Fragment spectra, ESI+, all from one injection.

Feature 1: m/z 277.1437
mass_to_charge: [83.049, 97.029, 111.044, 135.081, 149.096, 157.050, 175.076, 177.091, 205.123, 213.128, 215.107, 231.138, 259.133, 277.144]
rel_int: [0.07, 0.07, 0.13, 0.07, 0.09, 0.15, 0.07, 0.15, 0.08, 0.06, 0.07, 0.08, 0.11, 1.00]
Composition C16H21O4+; not identified further. Observed at 7.0 min.
Peak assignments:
  83.049 C5H7O+
  97.029 C5H5O2+
  111.044 C6H7O2+
  135.081 C9H11O+
  149.096 C10H13O+
  157.050 C7H9O4+
  175.076 C11H11O2+
  177.091 C11H13O2+
  205.123 C13H17O2+ (loss of C3H4O2)
  213.128 C15H17O+ (loss of CH2O2 + H2O)
  215.107 C14H15O2+ (loss of C2H6O2)
  231.138 C15H19O2+ (loss of CH2O2)
  259.133 C16H19O3+ (loss of H2O)
  277.144 C16H21O4+ precursor

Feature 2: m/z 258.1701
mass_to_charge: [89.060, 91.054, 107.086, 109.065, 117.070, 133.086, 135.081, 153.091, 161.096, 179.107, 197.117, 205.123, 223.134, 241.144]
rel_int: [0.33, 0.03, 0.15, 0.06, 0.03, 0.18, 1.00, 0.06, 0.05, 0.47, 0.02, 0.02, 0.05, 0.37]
Composition C13H24NO4+; not identified further. Observed at 6.8 min.
Peak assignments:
  89.060 C4H9O2+
  107.086 C8H11+
  109.065 C7H9O+
  133.086 C6H13O3+
  135.081 C9H11O+
  153.091 C9H13O2+
  161.096 C11H13O+ (loss of C2H11NO3)
  179.107 C11H15O2+ (loss of C2H9NO2)
  223.134 C13H19O3+ (loss of H2O + NH3)
  241.144 C13H21O4+ (loss of NH3)

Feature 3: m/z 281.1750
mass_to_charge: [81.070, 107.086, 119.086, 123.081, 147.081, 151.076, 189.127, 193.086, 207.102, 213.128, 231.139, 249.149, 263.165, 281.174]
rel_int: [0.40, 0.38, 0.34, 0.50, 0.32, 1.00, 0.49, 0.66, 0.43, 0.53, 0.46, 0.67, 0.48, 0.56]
Composition C16H25O4+; not identified further. Observed at 7.0 min.
Peak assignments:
  81.070 C6H9+
  107.086 C8H11+
  119.086 C9H11+
  123.081 C8H11O+
  147.081 C10H11O+
  151.076 C9H11O2+
  189.127 C13H17O+ (loss of C3H8O3)
  193.086 C11H13O3+ (loss of C5H12O)
  207.102 C12H15O3+ (loss of C4H10O)
  213.128 C15H17O+ (loss of CH8O3)
  231.139 C15H19O2+ (loss of CH6O2)
  249.149 C15H21O3+ (loss of CH4O)
  263.165 C16H23O3+ (loss of H2O)
  281.174 C16H25O4+ precursor

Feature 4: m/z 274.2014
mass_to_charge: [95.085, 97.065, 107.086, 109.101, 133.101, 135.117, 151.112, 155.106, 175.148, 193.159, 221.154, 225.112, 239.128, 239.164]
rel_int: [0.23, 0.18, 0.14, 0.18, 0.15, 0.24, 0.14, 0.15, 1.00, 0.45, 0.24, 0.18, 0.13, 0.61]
C14H28NO4+; most likely C14H24O4 as [M+NH4]+. No structure assigned. Observed at 6.8 min.
Peak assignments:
  95.085 C7H11+
  97.065 C6H9O+
  107.086 C8H11+
  109.101 C8H13+
  133.101 C10H13+
  135.117 C10H15+
  155.106 C9H15O2+
  175.148 C13H19+ (loss of CH9NO4)
  193.159 C13H21O+ (loss of CH7NO3)
  221.154 C14H21O2+ (loss of 2 H2O + NH3)
  239.164 C14H23O3+ (loss of H2O + NH3)

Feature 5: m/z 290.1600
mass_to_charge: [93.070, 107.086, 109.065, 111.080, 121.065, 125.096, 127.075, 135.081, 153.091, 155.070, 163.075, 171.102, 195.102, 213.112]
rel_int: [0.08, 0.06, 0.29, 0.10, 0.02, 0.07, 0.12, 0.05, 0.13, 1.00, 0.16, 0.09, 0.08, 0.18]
Composition C13H24NO6+; not identified further. Observed at 7.1 min.
Peak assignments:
  93.070 C7H9+
  107.086 C8H11+
  109.065 C7H9O+
  111.080 C7H11O+
  125.096 C8H13O+
  127.075 C7H11O2+
  135.081 C9H11O+
  153.091 C9H13O2+
  155.070 C8H11O3+
  163.075 C10H11O2+
  171.102 C9H15O3+
  195.102 C11H15O3+ (loss of C2H9NO3)
  213.112 C11H17O4+ (loss of C2H7NO2)

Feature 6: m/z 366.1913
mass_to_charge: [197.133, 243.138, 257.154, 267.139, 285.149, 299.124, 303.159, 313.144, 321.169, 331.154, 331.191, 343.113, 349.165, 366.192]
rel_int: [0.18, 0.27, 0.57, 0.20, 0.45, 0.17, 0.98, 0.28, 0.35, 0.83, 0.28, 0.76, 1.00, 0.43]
C19H28NO6+; most likely C19H24O6 as [M+NH4]+. No structure assigned. Observed at 6.8 min.
Peak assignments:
  197.133 C15H17+
  243.138 C16H19O2+
  257.154 C17H21O2+
  267.139 C18H19O2+ (loss of CH9NO4)
  285.149 C18H21O3+ (loss of CH7NO3)
  303.159 C18H23O4+ (loss of CH5NO2)
  313.144 C19H21O4+ (loss of 2 H2O + NH3)
  321.169 C18H25O5+ (loss of CH3NO)
  331.154 C19H23O5+ (loss of H2O + NH3)
  349.165 C19H25O6+ (loss of NH3)
  366.192 C19H28NO6+ precursor

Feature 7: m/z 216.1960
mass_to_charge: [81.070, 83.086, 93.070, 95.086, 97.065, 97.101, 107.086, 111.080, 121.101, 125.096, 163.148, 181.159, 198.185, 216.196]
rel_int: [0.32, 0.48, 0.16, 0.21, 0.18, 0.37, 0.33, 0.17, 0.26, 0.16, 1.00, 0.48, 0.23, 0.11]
Composition C12H26NO2+; not identified further. Observed at 6.6 min.
Peak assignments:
  81.070 C6H9+
  83.086 C6H11+
  93.070 C7H9+
  95.086 C7H11+
  97.065 C6H9O+
  97.101 C7H13+
  107.086 C8H11+
  111.080 C7H11O+
  121.101 C9H13+ (loss of C3H13NO2)
  163.148 C12H19+ (loss of 2 H2O + NH3)
  181.159 C12H21O+ (loss of H2O + NH3)
  198.185 C12H24NO+ (loss of H2O)
  216.196 C12H26NO2+ precursor

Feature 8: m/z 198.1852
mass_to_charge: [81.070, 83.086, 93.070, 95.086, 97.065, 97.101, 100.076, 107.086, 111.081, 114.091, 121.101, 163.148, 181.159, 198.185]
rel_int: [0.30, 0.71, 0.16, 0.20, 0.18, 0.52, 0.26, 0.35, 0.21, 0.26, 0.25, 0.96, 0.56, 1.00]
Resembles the [M+H-H2O]+ spectrum of 3-hydroxylauric acid (CCCCCCCCCC(O)CC(=O)O, m/z 199.1693); the precursor differs by +HN -O. 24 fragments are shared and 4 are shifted. Ion formula C12H24NO+. Likely change: O replaced by NH (such as acid to amide). May be an in-source fragment of scan 7. Observed at 6.6 min.
Peak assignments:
  81.070 C6H9+
  83.086 C6H11+
  93.070 C7H9+
  95.086 C7H11+
  97.065 C6H9O+
  97.101 C7H13+
  100.076 C5H10NO+ (loss of C7H14)
  107.086 C8H11+ (loss of C4H13NO)
  111.081 C7H11O+ (loss of C5H13N)
  114.091 C6H12NO+ (loss of C6H12)
  121.101 C9H13+ (loss of C3H11NO)
  163.148 C12H19+ (loss of H2O + NH3)
  181.159 C12H21O+ (loss of NH3)
  198.185 C12H24NO+ precursor

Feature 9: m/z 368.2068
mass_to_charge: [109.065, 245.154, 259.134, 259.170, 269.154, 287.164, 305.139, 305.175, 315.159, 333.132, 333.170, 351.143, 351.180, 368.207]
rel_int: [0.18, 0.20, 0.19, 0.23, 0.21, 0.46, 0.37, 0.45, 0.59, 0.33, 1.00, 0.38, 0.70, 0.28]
C19H30NO6+; most likely C19H26O6 as [M+NH4]+. No structure assigned. Observed at 6.7 min.
Peak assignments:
  109.065 C7H9O+
  245.154 C16H21O2+
  259.134 C16H19O3+
  259.170 C17H23O2+
  269.154 C18H21O2+ (loss of CH9NO4)
  287.164 C18H23O3+ (loss of CH7NO3)
  305.139 C17H21O5+ (loss of C2H9NO)
  305.175 C18H25O4+ (loss of CH5NO2)
  315.159 C19H23O4+ (loss of 2 H2O + NH3)
  333.170 C19H25O5+ (loss of H2O + NH3)
  351.180 C19H27O6+ (loss of NH3)
  368.207 C19H30NO6+ precursor

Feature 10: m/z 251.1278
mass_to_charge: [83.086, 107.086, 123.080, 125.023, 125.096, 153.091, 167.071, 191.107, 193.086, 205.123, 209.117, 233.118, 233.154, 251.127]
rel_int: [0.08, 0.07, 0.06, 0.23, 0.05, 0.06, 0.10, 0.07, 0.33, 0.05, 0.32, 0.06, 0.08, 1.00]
Composition C14H19O4+; not identified further. Observed at 6.9 min.
Peak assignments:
  83.086 C6H11+
  107.086 C8H11+
  123.080 C8H11O+
  125.023 C6H5O3+
  125.096 C8H13O+
  153.091 C9H13O2+ (loss of C5H6O2)
  167.071 C9H11O3+ (loss of C5H8O)
  191.107 C12H15O2+ (loss of C2H4O2)
  193.086 C11H13O3+ (loss of C3H6O)
  205.123 C13H17O2+ (loss of CH2O2)
  209.117 C12H17O3+ (loss of C2H2O)
  233.118 C14H17O3+ (loss of H2O)
  251.127 C14H19O4+ precursor

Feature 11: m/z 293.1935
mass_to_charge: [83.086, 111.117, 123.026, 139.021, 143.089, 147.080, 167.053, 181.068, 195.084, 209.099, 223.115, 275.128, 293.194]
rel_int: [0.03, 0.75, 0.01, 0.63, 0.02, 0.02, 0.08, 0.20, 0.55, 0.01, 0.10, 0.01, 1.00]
Composition C18H29OS+; not identified further. Observed at 6.9 min.
Peak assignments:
  111.117 C8H15+
  139.021 C7H7OS+
  167.053 C9H11OS+
  181.068 C10H13OS+
  195.084 C11H15OS+ (loss of C7H14)
  223.115 C13H19OS+ (loss of C5H10)
  293.194 C18H29OS+ precursor

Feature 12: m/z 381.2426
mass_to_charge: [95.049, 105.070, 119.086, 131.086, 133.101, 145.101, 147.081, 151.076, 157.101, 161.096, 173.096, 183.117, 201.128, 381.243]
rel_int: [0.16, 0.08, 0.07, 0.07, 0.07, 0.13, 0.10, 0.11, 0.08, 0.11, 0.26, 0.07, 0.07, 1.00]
Composition C25H33O3+; not identified further. Observed at 7.1 min.
Peak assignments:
  95.049 C6H7O+
  105.070 C8H9+
  119.086 C9H11+
  131.086 C10H11+
  133.101 C10H13+
  145.101 C11H13+
  147.081 C10H11O+
  151.076 C9H11O2+
  157.101 C12H13+
  161.096 C11H13O+
  173.096 C12H13O+
  183.117 C14H15+
  201.128 C14H17O+
  381.243 C25H33O3+ precursor

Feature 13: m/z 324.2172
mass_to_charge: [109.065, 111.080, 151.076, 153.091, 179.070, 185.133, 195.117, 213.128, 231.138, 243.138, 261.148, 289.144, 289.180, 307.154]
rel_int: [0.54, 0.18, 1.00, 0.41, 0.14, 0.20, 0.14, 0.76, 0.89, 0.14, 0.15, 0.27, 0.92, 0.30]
C18H30NO4+; most likely C18H26O4 as [M+NH4]+. No structure assigned. Observed at 7.0 min.
Peak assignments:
  109.065 C7H9O+
  111.080 C7H11O+
  151.076 C9H11O2+
  153.091 C9H13O2+
  179.070 C10H11O3+
  195.117 C15H15+
  213.128 C15H17O+
  231.138 C15H19O2+ (loss of C3H11NO2)
  243.138 C16H19O2+ (loss of C2H11NO2)
  261.148 C16H21O3+ (loss of C2H9NO)
  289.180 C18H25O3+ (loss of H2O + NH3)

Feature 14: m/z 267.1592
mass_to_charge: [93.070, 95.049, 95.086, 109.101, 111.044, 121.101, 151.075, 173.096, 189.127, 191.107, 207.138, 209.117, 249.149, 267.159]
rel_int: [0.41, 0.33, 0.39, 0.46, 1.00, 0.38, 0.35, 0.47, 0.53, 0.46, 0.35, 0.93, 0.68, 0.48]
C15H23O4+; most likely C15H22O4 as [M+H]+. No structure assigned. Observed at 6.6 min.
Peak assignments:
  93.070 C7H9+
  95.049 C6H7O+
  95.086 C7H11+
  109.101 C8H13+
  111.044 C6H7O2+
  121.101 C9H13+
  151.075 C9H11O2+
  173.096 C12H13O+ (loss of C3H10O3)
  189.127 C13H17O+ (loss of C2H6O3)
  191.107 C12H15O2+ (loss of C3H8O2)
  207.138 C13H19O2+ (loss of C2H4O2)
  209.117 C12H17O3+ (loss of C3H6O)
  249.149 C15H21O3+ (loss of H2O)
  267.159 C15H23O4+ precursor

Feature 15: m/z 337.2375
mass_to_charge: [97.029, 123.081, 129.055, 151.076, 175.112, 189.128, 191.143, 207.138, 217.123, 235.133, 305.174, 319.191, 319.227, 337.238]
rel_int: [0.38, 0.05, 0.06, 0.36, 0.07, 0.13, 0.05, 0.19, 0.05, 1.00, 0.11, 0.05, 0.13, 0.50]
Composition C20H33O4+; not identified further. Observed at 7.0 min.
Peak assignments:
  97.029 C5H5O2+
  123.081 C8H11O+
  129.055 C6H9O3+
  151.076 C9H11O2+
  175.112 C12H15O+
  189.128 C13H17O+
  191.143 C13H19O+
  207.138 C13H19O2+
  235.133 C14H19O3+
  319.227 C20H31O3+ (loss of H2O)
  337.238 C20H33O4+ precursor

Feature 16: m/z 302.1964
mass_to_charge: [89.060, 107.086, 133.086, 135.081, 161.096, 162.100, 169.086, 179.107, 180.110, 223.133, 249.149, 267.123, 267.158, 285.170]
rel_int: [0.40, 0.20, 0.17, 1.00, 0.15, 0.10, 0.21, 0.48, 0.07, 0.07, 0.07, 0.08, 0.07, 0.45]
C15H28NO5+; most likely C15H24O5 as [M+NH4]+. No structure assigned. Observed at 7.0 min.
Peak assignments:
  89.060 C4H9O2+
  107.086 C8H11+
  133.086 C6H13O3+
  135.081 C9H11O+
  161.096 C11H13O+
  169.086 C9H13O3+
  223.133 C13H19O3+ (loss of C2H9NO2)
  249.149 C15H21O3+ (loss of 2 H2O + NH3)
  285.170 C15H25O5+ (loss of NH3)

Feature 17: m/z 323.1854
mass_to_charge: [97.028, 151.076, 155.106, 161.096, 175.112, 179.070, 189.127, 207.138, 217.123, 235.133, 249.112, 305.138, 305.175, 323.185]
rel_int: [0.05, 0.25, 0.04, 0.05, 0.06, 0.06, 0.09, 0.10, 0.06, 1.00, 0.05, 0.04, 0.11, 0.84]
Composition C18H27O5+; not identified further. Observed at 6.5 min.
Peak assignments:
  97.028 C5H5O2+
  151.076 C9H11O2+
  155.106 C9H15O2+
  161.096 C11H13O+
  175.112 C12H15O+
  179.070 C10H11O3+
  189.127 C13H17O+
  207.138 C13H19O2+
  217.123 C14H17O2+
  235.133 C14H19O3+ (loss of C4H8O2)
  249.112 C14H17O4+ (loss of C4H10O)
  305.175 C18H25O4+ (loss of H2O)
  323.185 C18H27O5+ precursor

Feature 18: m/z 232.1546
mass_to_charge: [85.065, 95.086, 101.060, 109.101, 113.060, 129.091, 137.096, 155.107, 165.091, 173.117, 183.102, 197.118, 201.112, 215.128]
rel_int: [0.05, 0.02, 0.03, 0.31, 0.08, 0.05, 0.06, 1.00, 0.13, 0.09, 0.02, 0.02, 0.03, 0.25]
Composition C11H22NO4+; not identified further. Observed at 6.9 min.
Peak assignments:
  85.065 C5H9O+
  109.101 C8H13+
  113.060 C6H9O2+
  129.091 C7H13O2+
  137.096 C9H13O+ (loss of C2H9NO3)
  155.107 C9H15O2+ (loss of C2H7NO2)
  165.091 C10H13O2+ (loss of CH9NO2)
  173.117 C9H17O3+ (loss of C2H5NO)
  215.128 C11H19O4+ (loss of NH3)

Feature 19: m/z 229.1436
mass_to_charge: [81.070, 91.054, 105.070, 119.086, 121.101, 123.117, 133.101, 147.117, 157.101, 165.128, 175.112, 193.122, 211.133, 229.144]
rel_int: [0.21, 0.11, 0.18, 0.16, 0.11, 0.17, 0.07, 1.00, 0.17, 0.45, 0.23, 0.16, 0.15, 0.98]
C12H20O4, [M+H]+: FA 12:2;O2 or an isomer (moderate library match). Observed at 6.8 min.
Peak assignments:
  81.070 C6H9+
  91.054 C7H7+
  105.070 C8H9+
  119.086 C9H11+
  121.101 C9H13+
  123.117 C9H15+
  133.101 C10H13+ (loss of C2H8O4)
  147.117 C11H15+ (loss of CH6O4)
  157.101 C12H13+ (loss of H8O4)
  165.128 C11H17O+ (loss of CH2O2 + H2O)
  175.112 C12H15O+ (loss of 3 H2O)
  193.122 C12H17O2+ (loss of 2 H2O)
  229.144 C12H21O4+ precursor

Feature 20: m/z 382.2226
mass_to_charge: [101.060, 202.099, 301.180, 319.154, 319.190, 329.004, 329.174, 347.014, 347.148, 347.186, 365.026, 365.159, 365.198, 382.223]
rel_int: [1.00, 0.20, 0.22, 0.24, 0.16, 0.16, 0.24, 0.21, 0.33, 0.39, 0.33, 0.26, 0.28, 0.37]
C20H32NO6+; most likely C20H28O6 as [M+NH4]+. No structure assigned. Observed at 7.0 min.
Peak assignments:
  101.060 C5H9O2+
  202.099 C13H14O2+•
  301.180 C19H25O3+ (loss of CH7NO3)
  319.154 C18H23O5+ (loss of C2H9NO)
  319.190 C19H27O4+ (loss of CH5NO2)
  329.174 C20H25O4+ (loss of 2 H2O + NH3)
  347.186 C20H27O5+ (loss of H2O + NH3)
  382.223 C20H32NO6+ precursor

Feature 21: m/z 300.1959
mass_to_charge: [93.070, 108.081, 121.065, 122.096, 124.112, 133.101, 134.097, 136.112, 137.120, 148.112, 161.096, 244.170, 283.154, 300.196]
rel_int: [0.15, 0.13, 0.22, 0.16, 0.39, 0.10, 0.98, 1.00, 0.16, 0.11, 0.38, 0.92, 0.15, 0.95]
Composition C19H26NO2+; not identified further. Observed at 6.8 min.
Peak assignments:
  93.070 C7H9+
  108.081 C7H10N+
  121.065 C8H9O+
  122.096 C8H12N+
  124.112 C8H14N+
  133.101 C10H13+
  134.097 C9H12N+
  136.112 C9H14N+
  148.112 C10H14N+
  161.096 C11H13O+
  244.170 C16H22NO+ (loss of C3H4O)
  300.196 C19H26NO2+ precursor

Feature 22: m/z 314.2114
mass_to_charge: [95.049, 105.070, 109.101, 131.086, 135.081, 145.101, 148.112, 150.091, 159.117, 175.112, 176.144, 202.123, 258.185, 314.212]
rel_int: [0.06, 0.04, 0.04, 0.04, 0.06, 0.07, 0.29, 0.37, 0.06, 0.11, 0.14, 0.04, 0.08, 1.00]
Ion formula probably C20H28NO2+. Observed at 7.1 min.
Peak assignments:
  95.049 C6H7O+
  105.070 C8H9+
  109.101 C8H13+
  131.086 C10H11+
  135.081 C9H11O+
  145.101 C11H13+
  148.112 C10H14N+
  150.091 C9H12NO+
  159.117 C12H15+
  175.112 C12H15O+
  176.144 C12H18N+
  202.123 C13H16NO+
  258.185 C17H24NO+ (loss of C3H4O)
  314.212 C20H28NO2+ precursor

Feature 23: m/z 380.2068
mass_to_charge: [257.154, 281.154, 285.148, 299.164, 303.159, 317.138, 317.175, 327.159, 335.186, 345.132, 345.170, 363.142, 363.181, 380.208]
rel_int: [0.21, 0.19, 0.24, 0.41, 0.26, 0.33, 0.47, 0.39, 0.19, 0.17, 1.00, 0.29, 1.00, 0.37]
C20H30NO6+; most likely C20H26O6 as [M+NH4]+. No structure assigned. Observed at 6.8 min.
Peak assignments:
  257.154 C17H21O2+
  281.154 C19H21O2+ (loss of CH9NO4)
  285.148 C18H21O3+ (loss of C2H9NO3)
  299.164 C19H23O3+ (loss of CH7NO3)
  303.159 C18H23O4+ (loss of C2H7NO2)
  317.138 C18H21O5+ (loss of C2H9NO)
  317.175 C19H25O4+ (loss of CH5NO2)
  327.159 C20H23O4+ (loss of 2 H2O + NH3)
  335.186 C19H27O5+ (loss of CH3NO)
  345.170 C20H25O5+ (loss of H2O + NH3)
  363.181 C20H27O6+ (loss of NH3)
  380.208 C20H30NO6+ precursor

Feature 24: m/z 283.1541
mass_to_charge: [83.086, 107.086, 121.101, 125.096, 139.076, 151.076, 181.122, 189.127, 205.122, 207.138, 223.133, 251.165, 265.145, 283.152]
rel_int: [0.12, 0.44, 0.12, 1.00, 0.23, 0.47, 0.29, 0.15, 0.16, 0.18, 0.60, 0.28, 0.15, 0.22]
Composition C15H23O5+; not identified further. Observed at 6.5 min.
Peak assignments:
  83.086 C6H11+
  107.086 C8H11+
  121.101 C9H13+
  125.096 C8H13O+
  139.076 C8H11O2+
  151.076 C9H11O2+
  181.122 C11H17O2+
  189.127 C13H17O+ (loss of C2H6O4)
  205.122 C13H17O2+ (loss of C2H6O3)
  207.138 C13H19O2+ (loss of C2H4O3)
  223.133 C13H19O3+ (loss of C2H4O2)
  265.145 C15H21O4+ (loss of H2O)
  283.152 C15H23O5+ precursor

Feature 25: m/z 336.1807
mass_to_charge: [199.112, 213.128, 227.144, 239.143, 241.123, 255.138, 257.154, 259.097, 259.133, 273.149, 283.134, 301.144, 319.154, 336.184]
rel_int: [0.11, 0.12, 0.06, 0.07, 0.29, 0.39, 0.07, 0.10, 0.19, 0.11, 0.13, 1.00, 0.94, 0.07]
C18H26NO5+; most likely C18H22O5 as [M+NH4]+. No structure assigned. Observed at 6.9 min.
Peak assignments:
  199.112 C14H15O+
  213.128 C15H17O+
  239.143 C17H19O+ (loss of CH7NO4)
  241.123 C16H17O2+ (loss of C2H9NO3)
  255.138 C17H19O2+ (loss of CH7NO3)
  257.154 C17H21O2+ (loss of CH5NO3)
  259.097 C15H15O4+ (loss of C3H11NO)
  259.133 C16H19O3+ (loss of C2H7NO2)
  273.149 C17H21O3+ (loss of CH5NO2)
  283.134 C18H19O3+ (loss of 2 H2O + NH3)
  301.144 C18H21O4+ (loss of H2O + NH3)
  319.154 C18H23O5+ (loss of NH3)
  336.184 C18H26NO5+ precursor

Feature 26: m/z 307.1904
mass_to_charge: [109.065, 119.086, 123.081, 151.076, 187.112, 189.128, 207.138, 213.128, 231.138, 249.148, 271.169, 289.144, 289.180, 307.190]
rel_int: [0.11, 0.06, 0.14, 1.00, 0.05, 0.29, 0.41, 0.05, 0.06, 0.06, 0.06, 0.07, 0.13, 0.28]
Composition C18H27O4+; not identified further. Observed at 6.9 min.
Peak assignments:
  109.065 C7H9O+
  119.086 C9H11+
  123.081 C8H11O+
  151.076 C9H11O2+
  187.112 C13H15O+
  189.128 C13H17O+
  207.138 C13H19O2+
  213.128 C15H17O+ (loss of C3H10O3)
  231.138 C15H19O2+ (loss of C3H8O2)
  249.148 C15H21O3+ (loss of C3H6O)
  271.169 C18H23O2+ (loss of 2 H2O)
  289.180 C18H25O3+ (loss of H2O)
  307.190 C18H27O4+ precursor

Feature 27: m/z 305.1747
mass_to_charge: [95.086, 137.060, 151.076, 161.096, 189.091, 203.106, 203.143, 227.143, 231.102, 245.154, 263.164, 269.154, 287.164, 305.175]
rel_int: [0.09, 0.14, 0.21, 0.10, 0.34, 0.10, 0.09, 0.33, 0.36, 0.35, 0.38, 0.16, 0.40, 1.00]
Composition C18H25O4+; not identified further. Observed at 6.7 min.
Peak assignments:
  95.086 C7H11+
  137.060 C8H9O2+
  151.076 C9H11O2+
  161.096 C11H13O+
  189.091 C12H13O2+
  203.106 C13H15O2+
  203.143 C14H19O+
  227.143 C16H19O+ (loss of C2H6O3)
  231.102 C14H15O3+ (loss of C4H10O)
  245.154 C16H21O2+ (loss of C2H4O2)
  263.164 C16H23O3+ (loss of C2H2O)
  269.154 C18H21O2+ (loss of 2 H2O)
  287.164 C18H23O3+ (loss of H2O)
  305.175 C18H25O4+ precursor

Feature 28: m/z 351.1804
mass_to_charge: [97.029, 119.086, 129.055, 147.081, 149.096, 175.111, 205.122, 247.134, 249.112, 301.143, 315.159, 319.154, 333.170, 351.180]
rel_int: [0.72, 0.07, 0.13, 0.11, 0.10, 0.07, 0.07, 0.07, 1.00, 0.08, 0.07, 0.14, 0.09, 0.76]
Composition C19H27O6+; not identified further. Observed at 6.9 min.
Peak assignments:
  97.029 C5H5O2+
  119.086 C9H11+
  129.055 C6H9O3+
  147.081 C10H11O+
  149.096 C10H13O+
  175.111 C12H15O+
  205.122 C13H17O2+
  247.134 C15H19O3+
  249.112 C14H17O4+
  301.143 C18H21O4+ (loss of CH6O2)
  315.159 C19H23O4+ (loss of 2 H2O)
  319.154 C18H23O5+ (loss of CH4O)
  333.170 C19H25O5+ (loss of H2O)
  351.180 C19H27O6+ precursor

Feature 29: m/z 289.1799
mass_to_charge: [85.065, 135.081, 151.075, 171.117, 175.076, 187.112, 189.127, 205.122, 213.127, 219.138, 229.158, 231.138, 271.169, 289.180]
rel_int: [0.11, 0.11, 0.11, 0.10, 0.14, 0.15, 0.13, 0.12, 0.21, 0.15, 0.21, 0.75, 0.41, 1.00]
Composition C18H25O3+; not identified further. Observed at 7.1 min.
Peak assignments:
  85.065 C5H9O+
  135.081 C9H11O+
  151.075 C9H11O2+
  171.117 C13H15+
  175.076 C11H11O2+
  187.112 C13H15O+
  189.127 C13H17O+
  205.122 C13H17O2+ (loss of C5H8O)
  213.127 C15H17O+ (loss of C3H8O2)
  219.138 C14H19O2+ (loss of C4H6O)
  229.158 C16H21O+ (loss of C2H4O2)
  231.138 C15H19O2+ (loss of C3H6O)
  271.169 C18H23O2+ (loss of H2O)
  289.180 C18H25O3+ precursor

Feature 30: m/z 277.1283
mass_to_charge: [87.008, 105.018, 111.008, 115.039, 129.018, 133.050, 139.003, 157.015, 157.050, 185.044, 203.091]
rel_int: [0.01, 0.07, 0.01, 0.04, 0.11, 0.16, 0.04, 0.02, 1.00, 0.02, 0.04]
Neutral formula C12H20O7 ([M+H]+); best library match Triethyl citrate, SMILES CCOC(=O)CC(O)(CC(=O)OCC)C(=O)OCC. (Carboxylic acids and derivatives). Observed at 6.8 min.
Peak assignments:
  87.008 C3H3O3+
  105.018 C3H5O4+
  111.008 C5H3O3+
  115.039 C5H7O3+
  129.018 C5H5O4+
  133.050 C5H9O4+
  157.050 C7H9O4+
  203.091 C9H15O5+ (loss of C3H6O2)

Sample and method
Source given for the study: Ocean Environmental Samples
Mass spectrometer: Q Exactive
Method: Q Exactive
Project: 220420 EcoHABMBARI0421 EnvMetabOrbi
